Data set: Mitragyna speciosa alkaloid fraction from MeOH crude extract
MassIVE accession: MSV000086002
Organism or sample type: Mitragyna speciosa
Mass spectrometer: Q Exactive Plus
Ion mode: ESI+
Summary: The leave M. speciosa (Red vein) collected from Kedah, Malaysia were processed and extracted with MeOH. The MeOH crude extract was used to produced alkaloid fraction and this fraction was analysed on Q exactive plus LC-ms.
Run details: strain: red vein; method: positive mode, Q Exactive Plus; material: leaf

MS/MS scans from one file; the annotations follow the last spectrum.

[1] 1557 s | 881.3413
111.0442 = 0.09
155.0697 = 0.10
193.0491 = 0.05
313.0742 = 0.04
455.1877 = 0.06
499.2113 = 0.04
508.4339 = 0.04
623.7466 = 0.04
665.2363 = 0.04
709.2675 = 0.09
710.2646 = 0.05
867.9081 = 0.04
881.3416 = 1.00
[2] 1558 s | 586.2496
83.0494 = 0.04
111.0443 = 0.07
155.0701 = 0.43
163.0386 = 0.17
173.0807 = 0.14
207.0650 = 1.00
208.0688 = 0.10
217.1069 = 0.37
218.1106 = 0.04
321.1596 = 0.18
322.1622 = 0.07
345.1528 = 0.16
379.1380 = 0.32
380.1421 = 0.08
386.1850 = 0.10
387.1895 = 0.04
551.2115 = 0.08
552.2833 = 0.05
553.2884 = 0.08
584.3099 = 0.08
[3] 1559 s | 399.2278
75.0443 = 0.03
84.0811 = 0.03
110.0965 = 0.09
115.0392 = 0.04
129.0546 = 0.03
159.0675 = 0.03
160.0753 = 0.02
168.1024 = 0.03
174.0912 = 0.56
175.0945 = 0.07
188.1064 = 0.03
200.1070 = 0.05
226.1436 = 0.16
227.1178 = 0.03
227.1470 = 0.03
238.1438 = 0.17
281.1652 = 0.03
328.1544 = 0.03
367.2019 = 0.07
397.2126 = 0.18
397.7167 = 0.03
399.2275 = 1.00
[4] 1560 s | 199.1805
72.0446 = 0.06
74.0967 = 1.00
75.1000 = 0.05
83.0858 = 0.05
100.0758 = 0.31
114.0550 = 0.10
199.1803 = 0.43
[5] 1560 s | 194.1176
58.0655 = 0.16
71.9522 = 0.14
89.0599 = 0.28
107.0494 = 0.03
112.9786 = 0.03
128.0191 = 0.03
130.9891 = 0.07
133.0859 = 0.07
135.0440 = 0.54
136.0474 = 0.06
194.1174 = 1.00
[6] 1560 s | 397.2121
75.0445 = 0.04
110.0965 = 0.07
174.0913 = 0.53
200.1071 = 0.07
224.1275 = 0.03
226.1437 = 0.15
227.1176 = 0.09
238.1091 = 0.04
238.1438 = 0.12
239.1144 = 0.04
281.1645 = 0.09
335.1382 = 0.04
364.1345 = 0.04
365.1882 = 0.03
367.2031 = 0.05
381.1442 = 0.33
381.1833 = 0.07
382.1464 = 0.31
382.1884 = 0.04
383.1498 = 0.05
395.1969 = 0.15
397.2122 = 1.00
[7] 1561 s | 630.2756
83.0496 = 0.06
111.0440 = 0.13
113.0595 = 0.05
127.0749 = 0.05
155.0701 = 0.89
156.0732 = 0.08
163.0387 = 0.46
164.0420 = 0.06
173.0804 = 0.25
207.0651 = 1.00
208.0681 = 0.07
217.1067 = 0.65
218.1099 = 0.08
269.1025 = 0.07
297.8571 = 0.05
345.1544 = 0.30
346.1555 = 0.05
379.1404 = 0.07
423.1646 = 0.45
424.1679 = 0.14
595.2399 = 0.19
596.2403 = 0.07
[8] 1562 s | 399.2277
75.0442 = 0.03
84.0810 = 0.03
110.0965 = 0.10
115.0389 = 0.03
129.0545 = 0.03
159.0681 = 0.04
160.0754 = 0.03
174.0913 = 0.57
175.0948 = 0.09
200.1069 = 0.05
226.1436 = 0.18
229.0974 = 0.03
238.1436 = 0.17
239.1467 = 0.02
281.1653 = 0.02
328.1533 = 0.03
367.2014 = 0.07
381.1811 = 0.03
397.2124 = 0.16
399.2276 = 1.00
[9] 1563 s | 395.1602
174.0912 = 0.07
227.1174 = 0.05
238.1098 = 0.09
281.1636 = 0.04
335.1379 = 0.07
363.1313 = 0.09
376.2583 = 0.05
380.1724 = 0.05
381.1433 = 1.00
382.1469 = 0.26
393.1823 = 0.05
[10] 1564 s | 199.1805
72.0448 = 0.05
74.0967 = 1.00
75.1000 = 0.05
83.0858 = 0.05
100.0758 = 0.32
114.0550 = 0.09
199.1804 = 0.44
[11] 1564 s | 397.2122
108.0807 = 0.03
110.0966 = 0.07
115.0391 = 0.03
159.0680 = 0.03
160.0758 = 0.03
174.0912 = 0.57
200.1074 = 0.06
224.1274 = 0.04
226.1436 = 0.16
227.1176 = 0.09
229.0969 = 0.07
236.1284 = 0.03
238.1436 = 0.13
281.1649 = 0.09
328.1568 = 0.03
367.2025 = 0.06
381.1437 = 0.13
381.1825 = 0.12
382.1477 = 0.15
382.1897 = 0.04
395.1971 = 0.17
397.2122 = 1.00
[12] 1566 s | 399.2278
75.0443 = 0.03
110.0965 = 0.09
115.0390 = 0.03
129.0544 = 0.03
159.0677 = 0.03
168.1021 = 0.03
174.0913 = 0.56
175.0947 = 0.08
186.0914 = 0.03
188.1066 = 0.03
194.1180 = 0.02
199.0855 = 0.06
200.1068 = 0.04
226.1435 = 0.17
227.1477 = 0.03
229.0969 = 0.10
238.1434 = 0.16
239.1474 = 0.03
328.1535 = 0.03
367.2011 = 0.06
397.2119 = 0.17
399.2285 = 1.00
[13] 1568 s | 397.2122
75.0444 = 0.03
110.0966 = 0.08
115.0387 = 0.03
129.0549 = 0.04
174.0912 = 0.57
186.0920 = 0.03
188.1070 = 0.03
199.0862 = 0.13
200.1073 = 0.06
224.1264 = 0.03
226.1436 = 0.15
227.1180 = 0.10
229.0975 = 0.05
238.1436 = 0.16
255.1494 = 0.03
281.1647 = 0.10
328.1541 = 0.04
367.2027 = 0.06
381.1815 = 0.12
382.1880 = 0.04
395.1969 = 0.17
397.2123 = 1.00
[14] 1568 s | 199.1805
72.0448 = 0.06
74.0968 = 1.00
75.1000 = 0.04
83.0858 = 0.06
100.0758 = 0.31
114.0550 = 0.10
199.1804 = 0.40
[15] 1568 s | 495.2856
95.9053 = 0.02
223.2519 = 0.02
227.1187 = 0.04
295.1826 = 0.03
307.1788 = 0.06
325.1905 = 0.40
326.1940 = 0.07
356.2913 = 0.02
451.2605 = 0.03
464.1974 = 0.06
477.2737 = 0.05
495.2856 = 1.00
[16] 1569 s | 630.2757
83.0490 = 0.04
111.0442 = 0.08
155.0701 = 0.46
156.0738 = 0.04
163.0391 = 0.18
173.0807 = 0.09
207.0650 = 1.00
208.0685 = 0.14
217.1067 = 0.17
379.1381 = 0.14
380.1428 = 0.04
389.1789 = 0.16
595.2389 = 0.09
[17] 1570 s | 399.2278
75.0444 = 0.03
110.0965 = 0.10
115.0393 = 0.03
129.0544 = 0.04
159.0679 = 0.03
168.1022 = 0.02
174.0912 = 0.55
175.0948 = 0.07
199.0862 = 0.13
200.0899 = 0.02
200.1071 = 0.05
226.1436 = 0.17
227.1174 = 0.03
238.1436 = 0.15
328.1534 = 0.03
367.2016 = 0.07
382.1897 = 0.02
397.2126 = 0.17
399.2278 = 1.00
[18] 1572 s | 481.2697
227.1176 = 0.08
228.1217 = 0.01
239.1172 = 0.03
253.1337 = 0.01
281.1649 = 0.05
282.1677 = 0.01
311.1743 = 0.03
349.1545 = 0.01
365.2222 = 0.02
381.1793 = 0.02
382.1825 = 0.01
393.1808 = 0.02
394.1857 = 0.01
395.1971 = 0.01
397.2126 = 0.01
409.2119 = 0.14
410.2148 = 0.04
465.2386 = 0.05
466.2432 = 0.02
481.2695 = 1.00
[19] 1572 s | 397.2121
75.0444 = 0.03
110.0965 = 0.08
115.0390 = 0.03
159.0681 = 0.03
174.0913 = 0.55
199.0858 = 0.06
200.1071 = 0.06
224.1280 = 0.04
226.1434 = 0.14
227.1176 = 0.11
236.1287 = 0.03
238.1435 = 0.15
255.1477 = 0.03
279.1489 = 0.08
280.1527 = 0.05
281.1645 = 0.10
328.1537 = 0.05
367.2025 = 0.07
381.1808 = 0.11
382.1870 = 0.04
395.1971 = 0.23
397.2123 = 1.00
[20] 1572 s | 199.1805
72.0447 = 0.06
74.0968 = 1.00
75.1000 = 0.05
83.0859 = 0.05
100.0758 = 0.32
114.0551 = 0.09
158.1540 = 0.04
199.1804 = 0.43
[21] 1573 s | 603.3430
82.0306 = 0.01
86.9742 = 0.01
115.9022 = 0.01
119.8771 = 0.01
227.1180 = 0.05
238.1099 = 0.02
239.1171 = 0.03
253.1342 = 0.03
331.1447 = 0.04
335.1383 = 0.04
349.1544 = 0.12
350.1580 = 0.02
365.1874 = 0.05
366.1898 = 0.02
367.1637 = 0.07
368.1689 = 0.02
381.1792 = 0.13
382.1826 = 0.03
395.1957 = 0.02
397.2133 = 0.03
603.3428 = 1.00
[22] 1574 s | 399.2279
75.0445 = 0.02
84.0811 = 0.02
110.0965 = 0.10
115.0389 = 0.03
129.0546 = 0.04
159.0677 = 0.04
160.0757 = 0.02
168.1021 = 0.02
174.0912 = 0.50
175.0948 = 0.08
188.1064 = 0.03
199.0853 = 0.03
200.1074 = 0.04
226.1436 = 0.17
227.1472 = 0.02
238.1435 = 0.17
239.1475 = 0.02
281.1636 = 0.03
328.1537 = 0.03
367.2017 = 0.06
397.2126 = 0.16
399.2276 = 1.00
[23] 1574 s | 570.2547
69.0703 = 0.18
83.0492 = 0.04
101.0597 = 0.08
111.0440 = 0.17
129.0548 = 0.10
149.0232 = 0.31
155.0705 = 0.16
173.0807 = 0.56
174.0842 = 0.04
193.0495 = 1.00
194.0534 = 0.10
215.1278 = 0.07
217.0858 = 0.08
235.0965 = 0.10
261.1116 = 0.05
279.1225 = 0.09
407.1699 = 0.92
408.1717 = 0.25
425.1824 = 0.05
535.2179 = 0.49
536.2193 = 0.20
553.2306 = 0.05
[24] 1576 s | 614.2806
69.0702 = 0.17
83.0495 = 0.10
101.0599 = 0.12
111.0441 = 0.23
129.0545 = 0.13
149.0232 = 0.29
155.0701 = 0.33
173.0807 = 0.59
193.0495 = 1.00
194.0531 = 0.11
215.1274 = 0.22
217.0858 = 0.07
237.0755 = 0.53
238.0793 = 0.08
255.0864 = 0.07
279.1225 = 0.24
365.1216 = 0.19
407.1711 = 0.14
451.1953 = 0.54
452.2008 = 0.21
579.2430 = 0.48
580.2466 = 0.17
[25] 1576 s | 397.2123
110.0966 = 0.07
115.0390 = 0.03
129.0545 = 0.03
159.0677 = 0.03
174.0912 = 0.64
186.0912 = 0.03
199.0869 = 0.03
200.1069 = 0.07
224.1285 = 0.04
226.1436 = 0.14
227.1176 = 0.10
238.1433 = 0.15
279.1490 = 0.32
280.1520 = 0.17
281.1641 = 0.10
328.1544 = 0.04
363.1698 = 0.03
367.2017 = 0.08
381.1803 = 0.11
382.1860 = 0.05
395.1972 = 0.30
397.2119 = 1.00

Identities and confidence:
1 (881.3413): Unknown.
2 (586.2496): Likely formula C27H36O13 ([M+NH4]+, ion C27H40NO13+).
Assigned peaks: 83.0494 C5H7O+; 111.0443 C6H7O2+; 155.0701 C8H11O3+; 163.0386 C9H7O3+; 173.0807 C8H13O4+; 207.0650 C11H11O4+; 217.1069 C10H17O5+; 345.1528 C16H25O8+; 379.1380 C19H23O8+; 551.2115 C27H35O12+
3 (399.2278): [M+H]+ of C23H30N2O4. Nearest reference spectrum Mitragynine, C1C(C(=COC)C(=O)OC)C(CC)CN2CCc3c([nH]c4cccc(OC)c34)C12; the fit is partial, so an isomer is as likely.
Assigned peaks: 84.0811 C5H10N+; 110.0965 C7H12N+; 129.0546 C6H9O3+; 160.0753 C10H10NO+; 168.1024 C9H14NO2+; 174.0912 C11H12NO+; 188.1064 C12H14NO+; 200.1070 C13H14NO+; 226.1436 C12H20NO3+; 238.1438 C13H20NO3+; 328.1544 C19H22NO4+; 367.2019 C22H27N2O3+; 399.2275 precursor
4 (199.1805): Likely formula C11H22N2O ([M+H]+, ion C11H23N2O+). Likely class: Organic carbonic acids and derivatives.
Assigned peaks: 72.0446 C3H6NO+; 74.0967 C4H12N+; 83.0858 C6H11+; 100.0758 C5H10NO+; 199.1803 precursor
Chance of each structure for C11H22N2O [M+H]+: 3-cyclohexyl-1,1-diethylurea, CCN(CC)C(=O)NC1CCCCC1: 20%; other: 80%
5 (194.1176): Composition C11H16NO2+; not identified further.
Assigned peaks: 58.0655 C3H8N+; 107.0494 C7H7O+; 135.0440 C8H7O2+; 194.1174 precursor
Chance of each structure for C11H16NO2 [M]+: (4-carboxyphenyl)methyl-trimethylazanium, C[N+](C)(C)Cc1ccc(C(=O)O)cc1: 15%; other: 85%
6 (397.2121): Likely formula C23H28N2O4 ([M+H]+, ion C23H29N2O4+).
Assigned peaks: 75.0445 C3H7O2+; 110.0965 C7H12N+; 174.0913 C11H12NO+; 200.1071 C13H14NO+; 224.1275 C12H18NO3+; 226.1437 C12H20NO3+; 227.1176 C14H15N2O+; 238.1438 C13H20NO3+; 281.1645 C18H21N2O+; 335.1382 C20H19N2O3+; 365.1882 C22H25N2O3+; 367.2031 C22H27N2O3+; 381.1833 C22H25N2O4+; 397.2122 precursor
Chance of each structure for C23H28N2O4 [M+H]+: Paynantheine, C=CC1CN2CCc3c([nH]c4cccc(OC)c34)C2CC1C(=COC)C(=O)OC: 44%; other: 56%
7 (630.2756): Likely formula C29H40O14 ([M+NH4]+, ion C29H44NO14+).
Assigned peaks: 83.0496 C5H7O+; 111.0440 C6H7O2+; 113.0595 C6H9O2+; 127.0749 C7H11O2+; 155.0701 C8H11O3+; 163.0387 C9H7O3+; 173.0804 C8H13O4+; 207.0651 C11H11O4+; 217.1067 C10H17O5+; 269.1025 C13H17O6+; 345.1544 C16H25O8+; 379.1404 C19H23O8+; 423.1646 C21H27O9+; 595.2399 C29H39O13+
8 (399.2277): Formula C23H30N2O4, ion [M+H]+. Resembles Mitragynine (C1(C(=COC)C(=O)OC)CC2c3[nH]c4cccc(OC)c4c3CCN2CC1CC) but not peak for peak; possibly an isomer.
Assigned peaks: 110.0965 C7H12N+; 129.0545 C6H9O3+; 160.0754 C10H10NO+; 174.0913 C11H12NO+; 200.1069 C13H14NO+; 226.1436 C12H20NO3+; 238.1436 C13H20NO3+; 328.1533 C19H22NO4+; 367.2014 C22H27N2O3+; 399.2276 precursor
9 (395.1602): Likely formula C22H22N2O5 ([M+H]+, ion C22H23N2O5+).
Assigned peaks: 174.0912 C11H12NO+; 227.1174 C14H15N2O+; 281.1636 C18H21N2O+; 335.1379 C20H19N2O3+; 381.1433 C21H21N2O5+
10 (199.1805): Likely formula C11H22N2O ([M+H]+, ion C11H23N2O+).
Assigned peaks: 72.0448 C3H6NO+; 74.0967 C4H12N+; 83.0858 C6H11+; 100.0758 C5H10NO+; 199.1804 precursor
Chance of each structure for C11H22N2O [M+H]+: 3-cyclohexyl-1,1-diethylurea, CCN(CC)C(=O)NC1CCCCC1: 20%; other: 80%
11 (397.2122): Likely formula C23H28N2O4 ([M+H]+, ion C23H29N2O4+).
Assigned peaks: 108.0807 C7H10N+; 110.0966 C7H12N+; 115.0391 C5H7O3+; 160.0758 C10H10NO+; 174.0912 C11H12NO+; 200.1074 C13H14NO+; 224.1274 C12H18NO3+; 226.1436 C12H20NO3+; 227.1176 C14H15N2O+; 229.0969 C13H13N2O2+; 236.1284 C13H18NO3+; 238.1436 C13H20NO3+; 281.1649 C18H21N2O+; 367.2025 C22H27N2O3+; 381.1825 C22H25N2O4+; 397.2122 precursor
Chance of each structure for C23H28N2O4 [M+H]+: Paynantheine, C=CC1CN2CCc3c([nH]c4cccc(OC)c34)C2CC1C(=COC)C(=O)OC: 45%; other: 55%
12 (399.2278): Level 3: C23H30N2O4 | [M+H]+ | Mitragynine or isomer | CCC1CN2CCc3c([nH]c4cccc(OC)c34)C2CC1C(=COC)C(=O)OC.
Assigned peaks: 75.0443 C3H7O2+; 110.0965 C7H12N+; 129.0544 C6H9O3+; 168.1021 C9H14NO2+; 174.0913 C11H12NO+; 186.0914 C12H12NO+; 188.1066 C12H14NO+; 194.1180 C11H16NO2+; 200.1068 C13H14NO+; 226.1435 C12H20NO3+; 238.1434 C13H20NO3+; 328.1535 C19H22NO4+; 367.2011 C22H27N2O3+; 399.2285 precursor
13 (397.2122): Likely formula C23H28N2O4 ([M+H]+, ion C23H29N2O4+).
Assigned peaks: 75.0444 C3H7O2+; 110.0966 C7H12N+; 115.0387 C5H7O3+; 129.0549 C6H9O3+; 174.0912 C11H12NO+; 186.0920 C12H12NO+; 188.1070 C12H14NO+; 199.0862 C12H11N2O+; 200.1073 C13H14NO+; 226.1436 C12H20NO3+; 227.1180 C14H15N2O+; 229.0975 C13H13N2O2+; 238.1436 C13H20NO3+; 255.1494 C16H19N2O+; 281.1647 C18H21N2O+; 328.1541 C19H22NO4+; 367.2027 C22H27N2O3+; 381.1815 C22H25N2O4+; 397.2123 precursor
Chance of each structure for C23H28N2O4 [M+H]+: Paynantheine, C=CC1CN2CCc3c([nH]c4cccc(OC)c34)C2CC1C(=COC)C(=O)OC: 46%; other: 54%
14 (199.1805): Likely formula C11H22N2O ([M+H]+, ion C11H23N2O+). Likely class: Organic carbonic acids and derivatives.
Assigned peaks: 72.0448 C3H6NO+; 74.0968 C4H12N+; 83.0858 C6H11+; 100.0758 C5H10NO+; 199.1804 precursor
Chance of each structure for C11H22N2O [M+H]+: 3-cyclohexyl-1,1-diethylurea, CCN(CC)C(=O)NC1CCCCC1: 20%; other: 80%
15 (495.2856): No annotation.
16 (630.2757): Likely formula C29H40O14 ([M+NH4]+, ion C29H44NO14+).
Assigned peaks: 83.0490 C5H7O+; 111.0442 C6H7O2+; 155.0701 C8H11O3+; 163.0391 C9H7O3+; 173.0807 C8H13O4+; 207.0650 C11H11O4+; 217.1067 C10H17O5+; 379.1381 C19H23O8+; 389.1789 C18H29O9+; 595.2389 C29H39O13+
17 (399.2278): Formula C23H30N2O4, ion [M+H]+. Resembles Mitragynine (CCC1CN2CCc3c([nH]c4cccc(OC)c34)C2CC1C(=COC)C(=O)OC) but not peak for peak; possibly an isomer.
Assigned peaks: 110.0965 C7H12N+; 129.0544 C6H9O3+; 168.1022 C9H14NO2+; 174.0912 C11H12NO+; 200.1071 C13H14NO+; 226.1436 C12H20NO3+; 238.1436 C13H20NO3+; 328.1534 C19H22NO4+; 367.2016 C22H27N2O3+; 399.2278 precursor
18 (481.2697): Not annotated.
19 (397.2121): Likely formula C23H28N2O4 ([M+H]+, ion C23H29N2O4+).
Assigned peaks: 75.0444 C3H7O2+; 110.0965 C7H12N+; 115.0390 C5H7O3+; 174.0913 C11H12NO+; 199.0858 C12H11N2O+; 200.1071 C13H14NO+; 224.1280 C12H18NO3+; 226.1434 C12H20NO3+; 227.1176 C14H15N2O+; 236.1287 C13H18NO3+; 238.1435 C13H20NO3+; 279.1489 C18H19N2O+; 281.1645 C18H21N2O+; 328.1537 C19H22NO4+; 367.2025 C22H27N2O3+; 381.1808 C22H25N2O4+; 397.2123 precursor
Chance of each structure for C23H28N2O4 [M+H]+: Paynantheine, C=CC1CN2CCc3c([nH]c4cccc(OC)c34)C2CC1C(=COC)C(=O)OC: 46%; other: 54%
20 (199.1805): Likely formula C11H22N2O ([M+H]+, ion C11H23N2O+).
Assigned peaks: 72.0447 C3H6NO+; 74.0968 C4H12N+; 83.0859 C6H11+; 100.0758 C5H10NO+; 158.1540 C9H20NO+; 199.1804 precursor
Chance of each structure for C11H22N2O [M+H]+: 3-cyclohexyl-1,1-diethylurea, CCN(CC)C(=O)NC1CCCCC1: 20%; other: 80%
21 (603.3430): Not annotated.
22 (399.2279): Tentative: Mitragynine (C23H30N2O4, [M+H]+), CCC1CN2CCc3c([nH]c4cccc(OC)c34)C2CC1C(=COC)C(=O)OC, or a close isomer.
Assigned peaks: 75.0445 C3H7O2+; 110.0965 C7H12N+; 129.0546 C6H9O3+; 160.0757 C10H10NO+; 168.1021 C9H14NO2+; 174.0912 C11H12NO+; 188.1064 C12H14NO+; 200.1074 C13H14NO+; 226.1436 C12H20NO3+; 238.1435 C13H20NO3+; 328.1537 C19H22NO4+; 367.2017 C22H27N2O3+; 399.2276 precursor
23 (570.2547): Likely formula C27H36O12 ([M+NH4]+, ion C27H40NO12+).
Assigned peaks: 69.0703 C5H9+; 83.0492 C5H7O+; 101.0597 C5H9O2+; 111.0440 C6H7O2+; 129.0548 C6H9O3+; 149.0232 C8H5O3+; 155.0705 C8H11O3+; 173.0807 C8H13O4+; 193.0495 C10H9O4+; 215.1278 C11H19O4+; 217.0858 C13H13O3+; 235.0965 C13H15O4+; 261.1116 C15H17O4+; 279.1225 C15H19O5+; 407.1699 C21H27O8+; 425.1824 C21H29O9+; 535.2179 C27H35O11+; 553.2306 C27H37O12+
24 (614.2806): Likely formula C29H40O13 ([M+NH4]+, ion C29H44NO13+).
Assigned peaks: 69.0702 C5H9+; 83.0495 C5H7O+; 101.0599 C5H9O2+; 111.0441 C6H7O2+; 129.0545 C6H9O3+; 149.0232 C8H5O3+; 155.0701 C8H11O3+; 173.0807 C8H13O4+; 193.0495 C10H9O4+; 215.1274 C11H19O4+; 217.0858 C13H13O3+; 237.0755 C12H13O5+; 255.0864 C12H15O6+; 279.1225 C15H19O5+; 365.1216 C18H21O8+; 407.1711 C21H27O8+; 451.1953 C23H31O9+; 579.2430 C29H39O12+
25 (397.2123): Likely formula C23H28N2O4 ([M+H]+, ion C23H29N2O4+).
Assigned peaks: 110.0966 C7H12N+; 115.0390 C5H7O3+; 129.0545 C6H9O3+; 174.0912 C11H12NO+; 186.0912 C12H12NO+; 199.0869 C12H11N2O+; 200.1069 C13H14NO+; 224.1285 C12H18NO3+; 226.1436 C12H20NO3+; 227.1176 C14H15N2O+; 238.1433 C13H20NO3+; 279.1490 C18H19N2O+; 281.1641 C18H21N2O+; 328.1544 C19H22NO4+; 363.1698 C22H23N2O3+; 367.2017 C22H27N2O3+; 381.1803 C22H25N2O4+; 397.2119 precursor
Chance of each structure for C23H28N2O4 [M+H]+: Paynantheine, C=CC1CN2CCc3c([nH]c4cccc(OC)c34)C2CC1C(=COC)C(=O)OC: 45%; other: 55%
